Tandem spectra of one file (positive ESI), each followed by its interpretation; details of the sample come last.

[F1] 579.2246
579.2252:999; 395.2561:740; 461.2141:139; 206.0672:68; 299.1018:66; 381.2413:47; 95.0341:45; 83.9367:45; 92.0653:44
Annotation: No confident match or formula. It comes off at 7.2 min.

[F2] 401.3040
401.3047:999 precursor; 95.0855:158 C7H11+; 81.0702:128 C6H9+; 197.0813:121; 383.2950:102 C26H39O2+ (loss of H2O); 93.0699:97 C7H9+; 147.1171:81; 109.1014:77 C8H13+; 159.1168:75 C12H15+; 145.1014:75 C11H13+; 121.1012:75; 107.0854:71 C8H11+; 119.0857:66 C9H11+; 135.1168:65
Annotation: Composition C26H41O3+; not identified further. Estimated probability 1.00. It comes off at 7.2 min.
Chance of each structure: Inecalcitol, CC(CC#CC(C)(C)O)C1CCC2C(=CC=C3CC(O)CC(O)C3)CCCC21C as [M+H]+ (0.11); Dihomoavicholic acid, CC(CCCCC(=O)O)C1C(O)CC2C3C(O)CC4CC(O)CCC4(C)C3CCC21C as [M+H-2H2O]+ (0.06); CC(CCCCC(=O)O)C1CCC2C3C(O)C(O)C4CC(O)CCC4(C)C3CCC12C as [M+H-2H2O]+ (0.05); other (0.78)

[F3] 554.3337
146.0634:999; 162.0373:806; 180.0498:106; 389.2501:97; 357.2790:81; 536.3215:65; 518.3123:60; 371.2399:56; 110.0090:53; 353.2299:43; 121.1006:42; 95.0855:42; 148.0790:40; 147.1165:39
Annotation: Unassigned. It comes off at 7.2 min.

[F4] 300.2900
62.0605:999 C2H8NO+; 300.2901:117 precursor; 283.2633:113 C18H35O2+ (loss of NH3); 57.0704:74 C4H9+; 71.0859:61 C5H11+; 85.1014:42 C6H13+; 95.0857:40 C7H11+; 282.2791:40 C18H36NO+ (loss of H2O); 81.0700:27 C6H9+; 83.0857:24 C6H11+
Annotation: [M+H]+ of Palmitoylethanolamide (C18H37NO2); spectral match. O=C(CCCCCCCCCCCCCCC)NCCO Chain, branch and double-bond positions are not determined. It comes off at 7.3 min.

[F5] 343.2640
343.2629:999 precursor; 131.0856:662 C10H11+; 145.1013:555 C11H13+; 159.1170:449 C12H15+; 95.0856:360 C7H11+; 117.0699:358 C9H9+; 173.1328:351 C13H17+; 81.0701:341 C6H9+; 119.0856:309 C9H11+; 187.1484:293 C14H19+; 121.1013:290; 133.1012:288; 67.0546:265 C5H7+; 105.0700:251 C8H9+
Annotation: Composition C23H35O2+; not identified further. Estimated probability 1.00. It comes off at 7.3 min.

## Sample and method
Source given for the study: environmental samples
Mass spectrometer: Q Exactive
Preparation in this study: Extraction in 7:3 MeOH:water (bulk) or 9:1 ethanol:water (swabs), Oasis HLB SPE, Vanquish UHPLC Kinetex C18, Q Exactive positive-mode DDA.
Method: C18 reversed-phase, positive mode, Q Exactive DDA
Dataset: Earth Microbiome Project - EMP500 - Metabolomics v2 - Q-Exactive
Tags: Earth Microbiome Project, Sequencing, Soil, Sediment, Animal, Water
